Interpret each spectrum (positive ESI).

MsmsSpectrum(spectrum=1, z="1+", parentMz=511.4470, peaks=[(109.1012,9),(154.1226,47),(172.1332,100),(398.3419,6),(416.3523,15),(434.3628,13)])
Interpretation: Composition C30H59N2O4+; not identified further. (p = 0.91). Retention time: 11.2 min.
Peaks: m/z 109.1012 C8H13+; m/z 154.1226 C9H16NO+; m/z 172.1332 C9H18NO2+; m/z 398.3419 C27H44NO+ (loss of C3H15NO3); m/z 416.3523 C27H46NO2+ (loss of C3H13NO2); m/z 434.3628 C27H48NO3+ (loss of C3H11NO)

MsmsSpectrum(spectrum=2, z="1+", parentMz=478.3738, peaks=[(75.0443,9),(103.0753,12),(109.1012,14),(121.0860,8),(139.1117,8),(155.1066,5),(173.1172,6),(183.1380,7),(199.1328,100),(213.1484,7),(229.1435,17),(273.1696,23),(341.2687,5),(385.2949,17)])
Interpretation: Ion C25H52NO7+, likely [M+NH4]+ of C25H48O7; structure open. (p = 0.93). Retention time: 11.2 min.
Peaks: m/z 75.0443 C3H7O2+; m/z 103.0753 C5H11O2+; m/z 109.1012 C8H13+; m/z 121.0860 C5H13O3+; m/z 139.1117 C9H15O+; m/z 155.1066 C9H15O2+; m/z 173.1172 C9H17O3+; m/z 183.1380 C11H19O2+; m/z 199.1328 C11H19O3+; m/z 213.1484 C12H21O3+; m/z 229.1435 C12H21O4+; m/z 385.2949 C22H41O5+ (loss of C3H11NO2)

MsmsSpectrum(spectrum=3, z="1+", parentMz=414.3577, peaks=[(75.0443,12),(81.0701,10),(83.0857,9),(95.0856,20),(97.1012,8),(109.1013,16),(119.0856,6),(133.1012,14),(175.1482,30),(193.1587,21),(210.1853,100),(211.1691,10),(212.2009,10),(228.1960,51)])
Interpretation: Ion formula probably C24H48NO4+. (p = 0.85). Retention time: 11.3 min.
Peaks: m/z 75.0443 C3H7O2+; m/z 81.0701 C6H9+; m/z 83.0857 C6H11+; m/z 95.0856 C7H11+; m/z 97.1012 C7H13+; m/z 109.1013 C8H13+; m/z 119.0856 C9H11+; m/z 133.1012 C10H13+; m/z 175.1482 C13H19+; m/z 193.1587 C13H21O+; m/z 210.1853 C13H24NO+; m/z 211.1691 C13H23O2+; m/z 212.2009 C13H26NO+; m/z 228.1960 C13H26NO2+ (loss of C11H22O2)

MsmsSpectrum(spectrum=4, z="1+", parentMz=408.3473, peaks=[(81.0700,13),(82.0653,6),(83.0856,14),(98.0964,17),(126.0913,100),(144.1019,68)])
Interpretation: Ion C25H46NO3+, likely [M+H]+ of C25H45NO3; structure open. (p = 0.80). Retention time: 11.3 min.
Peaks: m/z 81.0700 C6H9+; m/z 82.0653 C5H8N+; m/z 83.0856 C6H11+; m/z 98.0964 C6H12N+; m/z 126.0913 C7H12NO+; m/z 144.1019 C7H14NO2+

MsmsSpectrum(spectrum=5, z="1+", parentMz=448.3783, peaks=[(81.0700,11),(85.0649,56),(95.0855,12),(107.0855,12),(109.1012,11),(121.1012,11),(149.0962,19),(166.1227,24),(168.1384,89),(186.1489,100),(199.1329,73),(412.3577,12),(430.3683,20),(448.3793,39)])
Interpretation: Ion formula probably C28H50NO3+. (p = 0.75). Retention time: 11.3 min.
Peaks: m/z 81.0700 C6H9+; m/z 85.0649 C5H9O+; m/z 95.0855 C7H11+; m/z 107.0855 C8H11+; m/z 109.1012 C8H13+; m/z 121.1012 C9H13+; m/z 149.0962 C10H13O+; m/z 166.1227 C10H16NO+; m/z 168.1384 C10H18NO+; m/z 186.1489 C10H20NO2+; m/z 199.1329 C11H19O3+; m/z 412.3577 C28H46NO+ (loss of 2 H2O); m/z 430.3683 C28H48NO2+ (loss of H2O); m/z 448.3793 precursor

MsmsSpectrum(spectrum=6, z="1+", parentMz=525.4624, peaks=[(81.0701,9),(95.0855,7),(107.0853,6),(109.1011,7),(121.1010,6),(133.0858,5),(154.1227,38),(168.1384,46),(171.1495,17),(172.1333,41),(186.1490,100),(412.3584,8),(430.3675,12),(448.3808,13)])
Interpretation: Composition C31H61N2O4+; not identified further. (p = 0.94). Retention time: 11.3 min.
Peaks: m/z 81.0701 C6H9+; m/z 95.0855 C7H11+; m/z 107.0853 C8H11+; m/z 109.1011 C8H13+; m/z 121.1010 C9H13+; m/z 154.1227 C9H16NO+; m/z 168.1384 C10H18NO+; m/z 171.1495 C9H19N2O+; m/z 172.1333 C9H18NO2+; m/z 186.1490 C10H20NO2+; m/z 412.3584 C28H46NO+ (loss of C3H15NO3); m/z 430.3675 C28H48NO2+ (loss of C3H13NO2)

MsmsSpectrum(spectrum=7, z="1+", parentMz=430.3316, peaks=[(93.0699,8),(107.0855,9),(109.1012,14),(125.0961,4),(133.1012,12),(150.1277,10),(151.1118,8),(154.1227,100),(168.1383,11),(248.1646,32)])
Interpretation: Composition C27H44NO3+; not identified further. (p = 0.99). Retention time: 11.4 min.
Peaks: m/z 93.0699 C7H9+; m/z 107.0855 C8H11+; m/z 109.1012 C8H13+; m/z 125.0961 C8H13O+; m/z 133.1012 C10H13+; m/z 150.1277 C10H16N+; m/z 151.1118 C10H15O+; m/z 154.1227 C9H16NO+; m/z 168.1383 C10H18NO+; m/z 248.1646 C15H22NO2+ (loss of C12H22O)

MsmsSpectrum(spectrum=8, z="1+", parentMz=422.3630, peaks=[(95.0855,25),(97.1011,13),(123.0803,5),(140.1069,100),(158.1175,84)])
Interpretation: Ion C26H48NO3+, likely [M+H]+ of C26H47NO3; structure open. (p = 0.81). Retention time: 11.4 min.
Peaks: m/z 95.0855 C7H11+; m/z 97.1011 C7H13+; m/z 123.0803 C8H11O+; m/z 140.1069 C8H14NO+; m/z 158.1175 C8H16NO2+

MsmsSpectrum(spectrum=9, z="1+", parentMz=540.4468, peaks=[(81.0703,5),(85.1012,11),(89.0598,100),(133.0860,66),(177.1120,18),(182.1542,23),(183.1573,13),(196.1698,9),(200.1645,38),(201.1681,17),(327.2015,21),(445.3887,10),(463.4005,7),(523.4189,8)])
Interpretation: Composition C28H62NO8+; not identified further. Likely class: Organooxygen compounds. (p = 0.98). Retention time: 11.4 min.
Peaks: m/z 81.0703 C6H9+; m/z 85.1012 C6H13+; m/z 182.1542 C11H20NO+; m/z 196.1698 C12H22NO+; m/z 200.1645 C11H22NO2+; m/z 327.2015 C14H31O8+; m/z 445.3887 C26H53O5+ (loss of C2H9NO3); m/z 463.4005 C26H55O6+ (loss of C2H7NO2)

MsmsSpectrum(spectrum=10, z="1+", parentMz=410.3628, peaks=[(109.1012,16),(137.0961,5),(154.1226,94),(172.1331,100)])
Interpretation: Ion C25H48NO3+, likely [M+H]+ of C25H47NO3; structure open. (p = 0.95). Retention time: 11.5 min.
Structure candidates for C25H47NO3 [M+H]+, most likely first: 0.15 CCCCCCCCCCCCCCCC(=O)NCC1(CC(=O)O)CCCCC1 (in silico); 0.05 2-(hexadecanoylamino)-6-methyl-5-methylideneheptanoic acid, C=C(CCC(NC(=O)CCCCCCCCCCCCCCC)C(=O)O)C(C)C; 0.80 something else
Peaks: m/z 109.1012 C8H13+; m/z 137.0961 C9H13O+; m/z 154.1226 C9H16NO+; m/z 172.1331 C9H18NO2+

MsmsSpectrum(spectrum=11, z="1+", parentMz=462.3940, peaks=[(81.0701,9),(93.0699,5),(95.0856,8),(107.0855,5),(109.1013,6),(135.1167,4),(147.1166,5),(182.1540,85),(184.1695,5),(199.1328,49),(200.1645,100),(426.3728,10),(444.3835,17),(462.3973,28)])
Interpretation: Composition C29H52NO3+; not identified further. (p = 0.95). Retention time: 11.5 min.
Peaks: m/z 81.0701 C6H9+; m/z 93.0699 C7H9+; m/z 95.0856 C7H11+; m/z 107.0855 C8H11+; m/z 109.1013 C8H13+; m/z 135.1167 C10H15+; m/z 147.1166 C11H15+; m/z 182.1540 C11H20NO+; m/z 184.1695 C11H22NO+; m/z 199.1328 C11H19O3+; m/z 200.1645 C11H22NO2+; m/z 426.3728 C29H48NO+ (loss of 2 H2O); m/z 444.3835 C29H50NO2+ (loss of H2O); m/z 462.3973 precursor

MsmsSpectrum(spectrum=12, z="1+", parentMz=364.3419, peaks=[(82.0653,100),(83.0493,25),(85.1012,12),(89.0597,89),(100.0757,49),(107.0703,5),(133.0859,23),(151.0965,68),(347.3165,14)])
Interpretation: Composition C20H46NO4+; not identified further. Likely class: Organooxygen compounds. (p = 0.98). Retention time: 11.5 min.
Peaks: m/z 83.0493 C5H7O+; m/z 85.1012 C6H13+; m/z 107.0703 C4H11O3+; m/z 151.0965 C6H15O4+; m/z 347.3165 C20H43O4+ (loss of NH3)

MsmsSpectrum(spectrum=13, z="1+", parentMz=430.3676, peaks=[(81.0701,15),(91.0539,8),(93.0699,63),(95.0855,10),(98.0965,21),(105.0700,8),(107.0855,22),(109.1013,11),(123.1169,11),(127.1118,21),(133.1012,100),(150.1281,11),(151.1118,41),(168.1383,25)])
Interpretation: Composition C28H48NO2+; not identified further. (p = 1.00). Retention time: 11.5 min.
Peaks: m/z 81.0701 C6H9+; m/z 91.0539 C7H7+; m/z 93.0699 C7H9+; m/z 95.0855 C7H11+; m/z 98.0965 C6H12N+; m/z 105.0700 C8H9+; m/z 107.0855 C8H11+; m/z 109.1013 C8H13+; m/z 123.1169 C9H15+; m/z 127.1118 C8H15O+; m/z 133.1012 C10H13+; m/z 150.1281 C10H16N+; m/z 151.1118 C10H15O+; m/z 168.1383 C10H18NO+

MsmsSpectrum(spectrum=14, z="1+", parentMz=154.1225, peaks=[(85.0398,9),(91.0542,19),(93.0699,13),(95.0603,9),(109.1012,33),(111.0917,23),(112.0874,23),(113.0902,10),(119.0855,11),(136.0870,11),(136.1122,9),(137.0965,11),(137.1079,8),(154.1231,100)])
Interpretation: Composition C9H16NO+; not identified further. (p = 0.91). Retention time: 11.5 min.
Peaks: m/z 91.0542 C7H7+ (loss of C2H9NO); m/z 93.0699 C7H9+ (loss of C2H7NO); m/z 109.1012 C8H13+ (loss of CH3NO); m/z 119.0855 C9H11+ (loss of H2O + NH3); m/z 136.1122 C9H14N+ (loss of H2O); m/z 137.0965 C9H13O+ (loss of NH3); m/z 154.1231 precursor

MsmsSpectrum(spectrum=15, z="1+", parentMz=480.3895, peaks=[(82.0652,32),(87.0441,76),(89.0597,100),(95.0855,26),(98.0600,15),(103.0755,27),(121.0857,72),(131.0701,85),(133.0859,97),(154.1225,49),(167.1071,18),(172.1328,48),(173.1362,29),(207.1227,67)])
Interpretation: Composition C25H54NO7+; not identified further. (p = 0.96). Retention time: 11.5 min.
Peaks: m/z 87.0441 C4H7O2+; m/z 95.0855 C7H11+; m/z 103.0755 C5H11O2+; m/z 121.0857 C5H13O3+; m/z 131.0701 C6H11O3+; m/z 154.1225 C9H16NO+; m/z 167.1071 C10H15O2+; m/z 172.1328 C9H18NO2+; m/z 207.1227 C9H19O5+

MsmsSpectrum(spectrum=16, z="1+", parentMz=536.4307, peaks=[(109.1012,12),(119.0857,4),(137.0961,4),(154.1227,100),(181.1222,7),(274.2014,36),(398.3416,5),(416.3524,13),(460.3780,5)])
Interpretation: Composition C32H58NO5+; not identified further. (p = 0.99). Retention time: 11.6 min.
Peaks: m/z 109.1012 C8H13+; m/z 119.0857 C9H11+; m/z 137.0961 C9H13O+; m/z 154.1227 C9H16NO+; m/z 181.1222 C11H17O2+; m/z 274.2014 C14H28NO4+; m/z 416.3524 C27H46NO2+ (loss of C5H12O3); m/z 460.3780 C29H50NO3+ (loss of C3H8O2)

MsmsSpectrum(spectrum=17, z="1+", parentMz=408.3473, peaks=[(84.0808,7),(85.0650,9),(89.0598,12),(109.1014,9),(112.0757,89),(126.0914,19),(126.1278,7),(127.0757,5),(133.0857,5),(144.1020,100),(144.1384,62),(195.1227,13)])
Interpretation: Composition C25H46NO3+; not identified further. (p = 0.93). Retention time: 11.7 min.
Peaks: m/z 84.0808 C5H10N+; m/z 85.0650 C5H9O+; m/z 109.1014 C8H13+; m/z 112.0757 C6H10NO+; m/z 126.0914 C7H12NO+; m/z 126.1278 C8H16N+; m/z 127.0757 C7H11O2+; m/z 144.1020 C7H14NO2+; m/z 144.1384 C8H18NO+

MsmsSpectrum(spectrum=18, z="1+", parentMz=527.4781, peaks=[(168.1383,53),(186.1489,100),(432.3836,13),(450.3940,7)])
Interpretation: Composition C31H63N2O4+; not identified further. Likely class: Fatty Acyls. (p = 0.99). Retention time: 11.7 min.
Peaks: m/z 168.1383 C10H18NO+; m/z 186.1489 C10H20NO2+; m/z 432.3836 C28H50NO2+ (loss of C3H13NO2); m/z 450.3940 C28H52NO3+ (loss of C3H11NO)

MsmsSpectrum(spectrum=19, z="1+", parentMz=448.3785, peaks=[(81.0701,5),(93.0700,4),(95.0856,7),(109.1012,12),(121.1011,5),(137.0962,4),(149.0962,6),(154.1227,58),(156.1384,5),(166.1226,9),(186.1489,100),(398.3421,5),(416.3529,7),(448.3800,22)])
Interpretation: Ion formula probably C28H50NO3+. (p = 0.87). Retention time: 11.7 min.
Peaks: m/z 81.0701 C6H9+; m/z 93.0700 C7H9+; m/z 95.0856 C7H11+; m/z 109.1012 C8H13+; m/z 121.1011 C9H13+; m/z 137.0962 C9H13O+; m/z 149.0962 C10H13O+; m/z 154.1227 C9H16NO+; m/z 156.1384 C9H18NO+; m/z 166.1226 C10H16NO+; m/z 186.1489 C10H20NO2+; m/z 398.3421 C27H44NO+ (loss of CH6O2); m/z 416.3529 C27H46NO2+ (loss of CH4O); m/z 448.3800 precursor

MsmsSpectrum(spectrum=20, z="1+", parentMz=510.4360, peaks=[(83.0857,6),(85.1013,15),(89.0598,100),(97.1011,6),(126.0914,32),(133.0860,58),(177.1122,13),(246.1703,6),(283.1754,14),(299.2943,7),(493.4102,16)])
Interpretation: Composition C27H60NO7+; not identified further. Likely class: Organooxygen compounds. (p = 1.00). Retention time: 11.7 min.
Peaks: m/z 83.0857 C6H11+; m/z 85.1013 C6H13+; m/z 97.1011 C7H13+; m/z 246.1703 C12H24NO4+; m/z 283.1754 C12H27O7+; m/z 493.4102 C27H57O7+ (loss of NH3)

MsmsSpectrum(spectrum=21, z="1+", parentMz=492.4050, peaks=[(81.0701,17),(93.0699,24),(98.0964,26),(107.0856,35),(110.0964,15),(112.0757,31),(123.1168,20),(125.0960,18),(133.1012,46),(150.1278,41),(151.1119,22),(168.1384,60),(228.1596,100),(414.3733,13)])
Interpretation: Composition C30H54NO4+; not identified further. (p = 0.91). Retention time: 11.7 min.
Peaks: m/z 81.0701 C6H9+; m/z 93.0699 C7H9+; m/z 98.0964 C6H12N+; m/z 107.0856 C8H11+; m/z 110.0964 C7H12N+; m/z 112.0757 C6H10NO+; m/z 123.1168 C9H15+; m/z 125.0960 C8H13O+; m/z 133.1012 C10H13+; m/z 150.1278 C10H16N+; m/z 151.1119 C10H15O+; m/z 168.1384 C10H18NO+; m/z 228.1596 C12H22NO3+; m/z 414.3733 C28H48NO+ (loss of C2H6O3)

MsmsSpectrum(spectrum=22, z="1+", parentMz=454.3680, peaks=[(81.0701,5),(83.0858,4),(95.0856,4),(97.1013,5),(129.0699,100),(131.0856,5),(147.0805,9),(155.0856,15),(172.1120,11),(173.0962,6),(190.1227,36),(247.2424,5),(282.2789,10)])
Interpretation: Ion formula probably C30H48NO2+. (p = 0.75). Retention time: 11.7 min.
Peaks: m/z 81.0701 C6H9+; m/z 83.0858 C6H11+; m/z 95.0856 C7H11+; m/z 97.1013 C7H13+; m/z 129.0699 C10H9+; m/z 131.0856 C10H11+; m/z 147.0805 C10H11O+; m/z 155.0856 C12H11+; m/z 172.1120 C12H14N+; m/z 173.0962 C12H13O+; m/z 190.1227 C12H16NO+; m/z 247.2424 C18H31+; m/z 282.2789 C18H36NO+ (loss of C12H12O)

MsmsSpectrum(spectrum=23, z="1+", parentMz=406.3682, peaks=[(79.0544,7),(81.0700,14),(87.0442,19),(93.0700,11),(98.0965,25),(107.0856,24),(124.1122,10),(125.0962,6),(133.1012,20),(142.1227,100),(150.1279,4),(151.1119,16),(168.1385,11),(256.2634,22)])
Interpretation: Composition C26H48NO2+; not identified further. (p = 0.98). Retention time: 11.8 min.
Peaks: m/z 79.0544 C6H7+; m/z 81.0700 C6H9+; m/z 87.0442 C4H7O2+; m/z 93.0700 C7H9+; m/z 98.0965 C6H12N+; m/z 107.0856 C8H11+; m/z 124.1122 C8H14N+; m/z 125.0962 C8H13O+; m/z 133.1012 C10H13+; m/z 142.1227 C8H16NO+; m/z 150.1279 C10H16N+; m/z 151.1119 C10H15O+; m/z 168.1385 C10H18NO+; m/z 256.2634 C16H34NO+ (loss of C10H14O)

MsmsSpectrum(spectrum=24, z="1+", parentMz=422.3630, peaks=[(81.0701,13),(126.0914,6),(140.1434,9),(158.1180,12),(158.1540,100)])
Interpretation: Ion C26H48NO3+, likely [M+H]+ of C26H47NO3; structure open. (p = 0.87). Retention time: 11.8 min.
Peaks: m/z 81.0701 C6H9+; m/z 126.0914 C7H12NO+; m/z 140.1434 C9H18N+; m/z 158.1180 C8H16NO2+; m/z 158.1540 C9H20NO+

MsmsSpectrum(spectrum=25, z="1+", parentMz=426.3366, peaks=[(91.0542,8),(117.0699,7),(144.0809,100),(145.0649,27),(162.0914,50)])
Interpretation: Composition C28H44NO2+; not identified further. (p = 0.99). Retention time: 11.8 min.
Peaks: m/z 91.0542 C7H7+; m/z 117.0699 C9H9+; m/z 144.0809 C10H10N+; m/z 145.0649 C10H9O+; m/z 162.0914 C10H12NO+

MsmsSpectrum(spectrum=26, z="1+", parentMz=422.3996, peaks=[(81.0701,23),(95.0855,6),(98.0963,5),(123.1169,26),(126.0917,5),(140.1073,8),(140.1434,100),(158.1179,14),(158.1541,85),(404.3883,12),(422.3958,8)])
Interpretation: Composition C27H52NO2+; not identified further. (p = 1.00). Retention time: 11.8 min.
Peaks: m/z 81.0701 C6H9+; m/z 95.0855 C7H11+; m/z 98.0963 C6H12N+; m/z 123.1169 C9H15+; m/z 126.0917 C7H12NO+; m/z 140.1073 C8H14NO+; m/z 140.1434 C9H18N+; m/z 158.1179 C8H16NO2+; m/z 158.1541 C9H20NO+; m/z 404.3883 C27H50NO+ (loss of H2O); m/z 422.3958 precursor

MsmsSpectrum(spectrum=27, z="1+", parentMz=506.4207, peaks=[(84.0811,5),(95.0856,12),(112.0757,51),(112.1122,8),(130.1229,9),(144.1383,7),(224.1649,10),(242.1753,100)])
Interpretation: Ion formula probably C31H56NO4+. (p = 0.71). Retention time: 11.8 min.
Peaks: m/z 84.0811 C5H10N+; m/z 95.0856 C7H11+; m/z 112.0757 C6H10NO+; m/z 112.1122 C7H14N+; m/z 130.1229 C7H16NO+; m/z 144.1383 C8H18NO+; m/z 224.1649 C13H22NO2+; m/z 242.1753 C13H24NO3+

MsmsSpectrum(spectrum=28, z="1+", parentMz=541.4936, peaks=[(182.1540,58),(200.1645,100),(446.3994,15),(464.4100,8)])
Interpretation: Ion formula probably C32H65N2O4+. Likely class: Fatty Acyls. (p = 0.88). Retention time: 11.8 min.
Peaks: m/z 182.1540 C11H20NO+; m/z 200.1645 C11H22NO2+; m/z 446.3994 C29H52NO2+ (loss of C3H13NO2); m/z 464.4100 C29H54NO3+ (loss of C3H11NO)

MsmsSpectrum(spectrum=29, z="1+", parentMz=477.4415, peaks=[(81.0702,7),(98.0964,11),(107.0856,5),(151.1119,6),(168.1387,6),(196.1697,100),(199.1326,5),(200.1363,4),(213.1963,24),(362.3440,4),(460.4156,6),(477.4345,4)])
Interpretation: Ion formula probably C30H57N2O2+. (p = 0.84). Retention time: 11.9 min.
Peaks: m/z 81.0702 C6H9+; m/z 98.0964 C6H12N+; m/z 107.0856 C8H11+; m/z 151.1119 C10H15O+; m/z 168.1387 C10H18NO+; m/z 196.1697 C12H22NO+; m/z 213.1963 C12H25N2O+; m/z 460.4156 C30H54NO2+ (loss of NH3)

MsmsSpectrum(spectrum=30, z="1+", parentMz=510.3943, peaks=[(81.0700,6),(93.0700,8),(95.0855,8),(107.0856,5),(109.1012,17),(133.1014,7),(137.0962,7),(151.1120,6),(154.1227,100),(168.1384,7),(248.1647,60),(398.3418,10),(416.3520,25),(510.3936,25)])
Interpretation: Composition C33H52NO3+; not identified further. (p = 0.91). Retention time: 11.9 min.
Peaks: m/z 81.0700 C6H9+; m/z 93.0700 C7H9+; m/z 95.0855 C7H11+; m/z 107.0856 C8H11+; m/z 109.1012 C8H13+; m/z 133.1014 C10H13+; m/z 137.0962 C9H13O+; m/z 151.1120 C10H15O+; m/z 154.1227 C9H16NO+; m/z 168.1384 C10H18NO+; m/z 248.1647 C15H22NO2+; m/z 398.3418 C27H44NO+ (loss of C6H8O2); m/z 416.3520 C27H46NO2+ (loss of C6H6O); m/z 510.3936 precursor

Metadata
Source given for the study: environmental samples
Instrument: Q Exactive
Study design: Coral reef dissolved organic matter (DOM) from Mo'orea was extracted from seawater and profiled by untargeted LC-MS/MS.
Method: Q Exactive LC-MS/MS, PPL extract
Setting: coral reef, Mo'orea
Material: seawater DOM (PPL extract)
Dataset: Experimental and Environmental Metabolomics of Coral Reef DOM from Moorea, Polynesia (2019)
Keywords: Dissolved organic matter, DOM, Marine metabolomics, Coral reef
